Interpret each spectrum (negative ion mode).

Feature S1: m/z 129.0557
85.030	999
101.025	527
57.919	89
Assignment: Likely formula C6H10O3 ([M-H]-, ion C6H9O3-). Retention time: 584 s. Energy setting: 40.
Chance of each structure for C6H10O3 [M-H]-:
4-methyl-2-oxopentanoic acid, CC(C)CC(=O)C(=O)O, p=37%
2-Oxohexanoic acid, CCCCC(=O)C(=O)O, p=5%
not listed, p=58%
Peak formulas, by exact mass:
m/z 85.030 C4H5O2-
m/z 101.025 C4H5O3-

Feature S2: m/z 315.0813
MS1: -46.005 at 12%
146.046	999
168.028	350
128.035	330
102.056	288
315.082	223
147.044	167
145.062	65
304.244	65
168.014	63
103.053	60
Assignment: Ion formula C10H16N2NaO8-; adduct and structure open. Class: Carboxylic acids and derivatives. Another ion of the same compound would help confirm this. Retention time: 550 s. Energy setting: 40.
Peak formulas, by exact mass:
m/z 102.056 C4H8NO2-
m/z 128.035 C5H6NO3-
m/z 145.062 C5H9N2O3-
m/z 146.046 C5H8NO4-
m/z 147.044 C7H8NaO2-
m/z 168.014 C3H6NO7-
m/z 168.028 C5H7NNaO4-
m/z 315.082 C10H16N2NaO8- (precursor)

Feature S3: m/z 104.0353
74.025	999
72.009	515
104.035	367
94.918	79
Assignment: Ion formula C3H6NO3-; adduct and structure open. Class: Carboxylic acids and derivatives. Retention time: 574 s. Energy setting: 40.
Peak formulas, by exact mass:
m/z 72.009 C2H2NO2-
m/z 74.025 C2H4NO2-
m/z 104.035 C3H6NO3- (precursor)

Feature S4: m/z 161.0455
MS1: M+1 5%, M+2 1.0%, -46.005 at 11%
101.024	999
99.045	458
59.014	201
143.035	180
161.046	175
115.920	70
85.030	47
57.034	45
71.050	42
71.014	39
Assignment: Ion formula C6H9O5-; adduct and structure open. Retention time: 575 s. Energy setting: 40.
Peak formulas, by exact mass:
m/z 57.034 C3H5O-
m/z 59.014 C2H3O2-
m/z 71.050 C4H7O-
m/z 85.030 C4H5O2-
m/z 99.045 C5H7O2-
m/z 101.024 C4H5O3-
m/z 143.035 C6H7O4-
m/z 161.046 C6H9O5- (precursor)

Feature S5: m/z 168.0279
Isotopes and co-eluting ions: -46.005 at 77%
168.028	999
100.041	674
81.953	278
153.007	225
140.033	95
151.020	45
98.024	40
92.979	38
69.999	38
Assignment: Ion formula C5H7NNaO4-; adduct and structure open. Another ion of the same compound would help confirm this. Retention time: 552 s. Energy setting: 40.
Peak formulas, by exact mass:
m/z 98.024 C4H4NO2-
m/z 100.041 C4H6NO2-
m/z 140.033 C4H7NNaO3-
m/z 168.028 C5H7NNaO4- (precursor)

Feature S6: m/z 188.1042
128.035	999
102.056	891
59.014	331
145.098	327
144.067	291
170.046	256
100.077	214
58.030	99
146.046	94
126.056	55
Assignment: Likely formula C7H15N3O3 ([M-H]-, ion C7H14N3O3-). Class: Carboxylic acids and derivatives. Retention time: 550 s. Energy setting: 40.
Peak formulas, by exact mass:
m/z 58.030 C2H4NO-
m/z 59.014 C2H3O2-
m/z 100.077 C5H10NO-
m/z 102.056 C4H8NO2-
m/z 126.056 C6H8NO2-
m/z 128.035 C5H6NO3-
m/z 144.067 C6H10NO3-
m/z 145.098 C6H13N2O2-

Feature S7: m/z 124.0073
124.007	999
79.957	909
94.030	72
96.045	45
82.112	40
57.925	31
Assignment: [M-H]- of C2H7NO3S: Taurine, NCCS(=O)(=O)O. Class: Organic sulfonic acids and derivatives. Retention time: 544 s. Energy setting: 40.
Chance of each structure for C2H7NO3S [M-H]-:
Taurine, NCCS(=O)(=O)O, p=95%
not listed, p=5%

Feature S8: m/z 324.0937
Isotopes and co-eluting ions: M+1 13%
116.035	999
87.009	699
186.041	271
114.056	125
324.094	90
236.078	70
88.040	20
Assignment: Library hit: N-Glycolylneuraminic acid; C11H19NO10; [M-H]-; O=C(CO)NC1C(O)CC(O)(C(=O)O)OC1C(O)C(O)CO. Stereochemistry is not determined. Belongs to Organic oxygen compounds / Organooxygen compounds. Retention time: 547 s. Energy setting: 40.
Peak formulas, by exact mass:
m/z 87.009 C3H3O3-
m/z 114.056 C5H8NO2-
m/z 116.035 C4H6NO3-
m/z 186.041 C7H8NO5-
m/z 236.078 C8H14NO7-
m/z 324.094 C11H18NO10- (precursor)

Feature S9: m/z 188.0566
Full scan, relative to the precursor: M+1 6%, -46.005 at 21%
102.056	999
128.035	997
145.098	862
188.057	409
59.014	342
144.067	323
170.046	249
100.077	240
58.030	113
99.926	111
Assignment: Neutral formula C7H11NO5 ([M-H]-); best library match N-acetyl-dl-glutamic acid, SMILES CC(=O)NC(CCC(=O)O)C(=O)O. Regioisomers cannot be ruled out by MS2. (Organic acids and derivatives > Carboxylic acids and derivatives). Retention time: 552 s. Energy setting: 40.
Peak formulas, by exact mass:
m/z 58.030 C2H4NO-
m/z 59.014 C2H3O2- acetate or sugar cross-ring ion
m/z 100.077 C5H10NO-
m/z 102.056 C4H8NO2-
m/z 128.035 C5H6NO3- from *CC(NC(C)=O)C(=O)O
m/z 144.067 C6H10NO3-
m/z 170.046 C7H8NO4-
m/z 188.057 C7H10NO5- (precursor)

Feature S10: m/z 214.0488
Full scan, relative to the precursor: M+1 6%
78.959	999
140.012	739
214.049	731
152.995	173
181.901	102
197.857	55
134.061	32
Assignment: Ion formula C5H13NO6P-; adduct and structure open. Class: Glycerophospholipids. Retention time: 558 s. Energy setting: 40.
Peak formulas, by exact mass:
m/z 78.959 O3P-
m/z 140.012 C2H7NO4P-
m/z 152.995 C3H6O5P-
m/z 214.049 C5H13NO6P- (precursor)

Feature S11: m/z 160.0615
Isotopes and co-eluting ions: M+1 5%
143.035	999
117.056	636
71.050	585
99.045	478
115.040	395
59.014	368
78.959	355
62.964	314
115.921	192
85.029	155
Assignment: Likely formula C6H11NO4 ([M-H]-, ion C6H10NO4-). Retention time: 562 s. Energy setting: 40.
Peak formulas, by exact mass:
m/z 59.014 C2H3O2-
m/z 71.050 C4H7O-
m/z 85.029 C4H5O2-
m/z 99.045 C5H7O2-
m/z 115.040 C5H7O3-
m/z 117.056 C5H9O3-
m/z 143.035 C6H7O4-

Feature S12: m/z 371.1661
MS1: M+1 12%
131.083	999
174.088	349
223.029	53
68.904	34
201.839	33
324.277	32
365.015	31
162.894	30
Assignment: Ion formula C12H24N6NaO6-; adduct and structure open. Another ion of the same compound would help confirm this. Retention time: 579 s. Energy setting: 40.
Peak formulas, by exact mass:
m/z 131.083 C5H11N2O2-
m/z 174.088 C6H12N3O3-

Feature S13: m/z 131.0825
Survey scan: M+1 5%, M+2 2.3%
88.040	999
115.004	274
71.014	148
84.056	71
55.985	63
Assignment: Likely formula C5H12N2O2 ([M-H]-, ion C5H11N2O2-). Class: Carboxylic acids and derivatives. Retention time: 575 s. Energy setting: 40.
Chance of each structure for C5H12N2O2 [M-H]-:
2-(1-aminoethylamino)propanoic acid, CC(N)NC(C)C(=O)O, p=46%
2,4-diaminopentanoic acid, CC(N)CC(N)C(=O)O, p=10%
Ornithine, NCCCC(N)C(=O)O, p=5%
not listed, p=39%
Peak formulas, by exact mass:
m/z 71.014 C3H3O2-
m/z 88.040 C3H6NO2-

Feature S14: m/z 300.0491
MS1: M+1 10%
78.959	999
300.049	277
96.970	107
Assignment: Likely formula C8H16NO9P ([M-H]-, ion C8H15NO9P-). Class: Organooxygen compounds. Retention time: 568 s. Energy setting: 40.
Chance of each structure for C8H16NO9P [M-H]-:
N-Acetyl-glucosamine 1-phosphate, CC(=O)NC1C(OP(=O)(O)O)OC(CO)C(O)C1O, p=28%
N-Acetyl-D-Glucosamine 6-Phosphate, CC(=O)NC1C(O)OC(COP(=O)(O)O)C(O)C1O, p=5%
not listed, p=67%
Peak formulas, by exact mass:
m/z 78.959 O3P-
m/z 96.970 H2O4P-
m/z 300.049 C8H15NO9P- (precursor)

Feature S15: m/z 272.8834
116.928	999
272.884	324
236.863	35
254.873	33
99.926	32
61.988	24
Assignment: No confident match or formula. Retention time: 545 s. Energy setting: 40.

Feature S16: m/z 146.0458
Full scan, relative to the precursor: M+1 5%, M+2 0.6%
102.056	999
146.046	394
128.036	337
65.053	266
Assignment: Likely formula C5H9NO4 ([M-H]-, ion C5H8NO4-). Retention time: 555 s. Energy setting: 40.
Chance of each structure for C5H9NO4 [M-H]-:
glutamic acid, NC(CCC(=O)O)C(=O)O, p=48%
threo-beta-Methylaspartic acid, CC(C(=O)O)C(N)C(=O)O, p=11%
3-Aminopentanedioic acid, NC(CC(=O)O)CC(=O)O, p=7%
not listed, p=34%
Peak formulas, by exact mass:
m/z 102.056 C4H8NO2-
m/z 128.036 C5H6NO3-
m/z 146.046 C5H8NO4- (precursor)

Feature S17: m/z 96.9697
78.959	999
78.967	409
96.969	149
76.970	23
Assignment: Ion formula H2O4P-; adduct and structure open. Possibly formed in the source. Retention time: 586 s. Energy setting: 40.
Peak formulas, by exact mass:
m/z 78.959 O3P-
m/z 96.969 H2O4P- (precursor)

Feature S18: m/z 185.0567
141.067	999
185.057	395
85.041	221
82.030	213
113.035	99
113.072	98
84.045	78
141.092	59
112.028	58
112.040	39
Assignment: Likely formula C7H10N2O4 ([M-H]-, ion C7H9N2O4-). Class: Carboxylic acids and derivatives. Retention time: 576 s. Energy setting: 40.
Chance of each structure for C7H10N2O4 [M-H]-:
Pyroglutamylglycine, O=C(O)CNC(=O)C1CCC(O)=N1, p=18%
O=C(O)CCC1NC(=O)CNC1=O, p=5%
not listed, p=77%
Peak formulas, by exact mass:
m/z 82.030 C4H4NO-
m/z 84.045 C4H6NO-
m/z 85.041 C3H5N2O-
m/z 113.035 C4H5N2O2-
m/z 113.072 C5H9N2O-
m/z 141.067 C6H9N2O2-
m/z 185.057 C7H9N2O4- (precursor)

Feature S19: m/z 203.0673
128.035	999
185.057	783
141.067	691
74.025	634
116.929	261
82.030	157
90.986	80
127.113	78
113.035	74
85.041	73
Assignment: Ion formula C7H11N2O5-; adduct and structure open. Another ion of the same compound would help confirm this. Retention time: 573 s. Energy setting: 40.
Peak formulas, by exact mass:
m/z 74.025 C2H4NO2-
m/z 82.030 C4H4NO-
m/z 85.041 C3H5N2O-
m/z 113.035 C4H5N2O2-
m/z 128.035 C5H6NO3-
m/z 141.067 C6H9N2O2-
m/z 185.057 C7H9N2O4-

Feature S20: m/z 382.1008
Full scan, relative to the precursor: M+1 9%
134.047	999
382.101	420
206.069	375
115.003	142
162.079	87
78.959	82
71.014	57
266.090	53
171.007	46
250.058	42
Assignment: [M-H]- of S-N6-succinyladenosine (C14H17N5O8); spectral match. O=C(O)CC(Nc1ncnc2c1ncn2C1OC(CO)C(O)C1O)C(=O)O. Compound class: Purine nucleosides. Retention time: 569 s. Energy setting: 40.
Peak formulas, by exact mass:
m/z 71.014 C3H3O2-
m/z 115.003 C4H3O4- from *C(CC(=O)O)C(=O)O
m/z 134.047 C5H4N5- deprotonated adenine
m/z 162.079 C7H8N5-
m/z 206.069 C8H8N5O2-
m/z 250.058 C9H8N5O4- from *n1cnc2c(NC(CC(=O)O)C(=O)O)ncnc21
m/z 266.090 C10H12N5O4- from *Nc1ncnc2c1ncn2C1OC(CO)C(O)C1O
m/z 382.101 C14H16N5O8- (precursor)

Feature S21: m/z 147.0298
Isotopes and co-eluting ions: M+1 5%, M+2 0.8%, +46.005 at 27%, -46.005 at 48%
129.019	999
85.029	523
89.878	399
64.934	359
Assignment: Ion formula C5H7O5-; adduct and structure open. Retention time: 592 s. Energy setting: 40.
Peak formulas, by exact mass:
m/z 85.029 C4H5O2-
m/z 129.019 C5H5O4-

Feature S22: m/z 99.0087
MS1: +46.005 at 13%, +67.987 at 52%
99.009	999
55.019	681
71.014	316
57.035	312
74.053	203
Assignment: Likely formula C4H4O3 ([M-H]-, ion C4H3O3-). Retention time: 584 s. Energy setting: 40.
Chance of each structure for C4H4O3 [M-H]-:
Succinic anhydride, O=C1CCC(=O)O1, p=32%
Vinylglyoxylate, C=CC(=O)C(=O)O, p=17%
4-oxobut-2-enoic acid, O=CC=CC(=O)O, p=6%
not listed, p=45%
Peak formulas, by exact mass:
m/z 55.019 C3H3O-
m/z 71.014 C3H3O2-
m/z 99.009 C4H3O3- (precursor)

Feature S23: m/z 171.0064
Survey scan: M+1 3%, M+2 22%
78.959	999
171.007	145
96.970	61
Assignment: Likely formula C3H9O6P ([M-H]-, ion C3H8O6P-). Retention time: 578 s. Energy setting: 40.
Chance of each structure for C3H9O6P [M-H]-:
Glycerol 3-phosphate, O=P(O)(O)OCC(O)CO, p=27%
Glycerol 2-phosphate, O=P(O)(O)OC(CO)CO, p=23%
not listed, p=50%
Peak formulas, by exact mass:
m/z 78.959 O3P-
m/z 96.970 H2O4P-
m/z 171.007 C3H8O6P- (precursor)

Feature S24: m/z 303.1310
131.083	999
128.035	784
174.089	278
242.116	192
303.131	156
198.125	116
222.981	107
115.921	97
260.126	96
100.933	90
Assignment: Ion formula C11H19N4O6-; adduct and structure open. Class: Carboxylic acids and derivatives. Retention time: 578 s. Energy setting: 40.
Peak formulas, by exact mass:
m/z 128.035 C5H6NO3-
m/z 131.083 C5H11N2O2-
m/z 174.089 C6H12N3O3-
m/z 198.125 C9H16N3O2-
m/z 242.116 C10H16N3O4-
m/z 260.126 C10H18N3O5-
m/z 303.131 C11H19N4O6- (precursor)

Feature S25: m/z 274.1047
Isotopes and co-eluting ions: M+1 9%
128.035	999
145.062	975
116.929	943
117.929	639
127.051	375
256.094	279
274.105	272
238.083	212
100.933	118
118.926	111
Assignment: Ion formula C10H16N3O6-; adduct and structure open. Class: Carboxylic acids and derivatives. Retention time: 582 s. Energy setting: 40.
Peak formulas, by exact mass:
m/z 127.051 C5H7N2O2-
m/z 128.035 C5H6NO3-
m/z 145.062 C5H9N2O3-
m/z 238.083 C10H12N3O4-
m/z 256.094 C10H14N3O5-
m/z 274.105 C10H16N3O6- (precursor)

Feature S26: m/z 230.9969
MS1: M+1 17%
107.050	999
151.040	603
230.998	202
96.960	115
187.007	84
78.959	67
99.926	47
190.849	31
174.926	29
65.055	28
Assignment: Likely formula C8H8O6S ([M-H]-, ion C8H7O6S-). Class: Organic sulfuric acids and derivatives. Retention time: 585 s. Energy setting: 40.
Peak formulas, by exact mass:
m/z 96.960 HO4S-
m/z 107.050 C7H7O-
m/z 151.040 C8H7O3-
m/z 187.007 C7H7O4S-
m/z 230.998 C8H7O6S- (precursor)

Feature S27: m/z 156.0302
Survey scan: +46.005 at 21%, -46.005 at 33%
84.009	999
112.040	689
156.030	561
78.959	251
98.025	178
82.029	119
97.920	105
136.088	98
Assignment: Ion formula C6H6NO4-; adduct and structure open. Retention time: 572 s. Energy setting: 40.
Peak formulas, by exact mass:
m/z 82.029 C4H4NO-
m/z 84.009 C3H2NO2-
m/z 98.025 C4H4NO2-
m/z 112.040 C5H6NO2-
m/z 156.030 C6H6NO4- (precursor)

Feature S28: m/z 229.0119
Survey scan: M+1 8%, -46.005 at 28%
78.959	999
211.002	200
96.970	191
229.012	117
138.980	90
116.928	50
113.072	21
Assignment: Ion formula C5H10O8P-; adduct and structure open. Retention time: 576 s. Energy setting: 40.
Peak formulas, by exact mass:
m/z 78.959 O3P-
m/z 96.970 H2O4P-
m/z 138.980 C2H4O5P-
m/z 211.002 C5H8O7P-
m/z 229.012 C5H10O8P- (precursor)

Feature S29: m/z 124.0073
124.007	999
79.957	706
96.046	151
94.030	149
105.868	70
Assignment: Ion formula C2H6NO3S-; adduct and structure open. Class: Organic sulfonic acids and derivatives. Possibly formed in the source. Retention time: 568 s. Energy setting: 40.

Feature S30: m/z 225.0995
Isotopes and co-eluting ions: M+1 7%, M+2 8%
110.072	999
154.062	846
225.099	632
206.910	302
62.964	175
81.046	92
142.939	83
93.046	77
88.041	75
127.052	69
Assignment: Likely formula C9H14N4O3 ([M-H]-, ion C9H13N4O3-). Class: Carboxylic acids and derivatives. Retention time: 563 s. Energy setting: 40.
Chance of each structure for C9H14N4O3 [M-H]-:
Alanylhistidine, CC(N)C(=O)NC(Cc1cnc[nH]1)C(=O)O, p=42%
Carnosine, NCCC(=O)NC(Cc1cnc[nH]1)C(=O)O, p=34%
not listed, p=24%
Peak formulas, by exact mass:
m/z 81.046 C4H5N2-
m/z 88.041 C3H6NO2-
m/z 93.046 C5H5N2-
m/z 110.072 C5H8N3-
m/z 127.052 C5H7N2O2-
m/z 154.062 C6H8N3O2-
m/z 225.099 C9H13N4O3- (precursor)

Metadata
Mass spectrometer: Thermo Q Exactive HF-X Orbitrap
Run type: pooled QC
Method: negative ion data-dependent MS/MS
Sample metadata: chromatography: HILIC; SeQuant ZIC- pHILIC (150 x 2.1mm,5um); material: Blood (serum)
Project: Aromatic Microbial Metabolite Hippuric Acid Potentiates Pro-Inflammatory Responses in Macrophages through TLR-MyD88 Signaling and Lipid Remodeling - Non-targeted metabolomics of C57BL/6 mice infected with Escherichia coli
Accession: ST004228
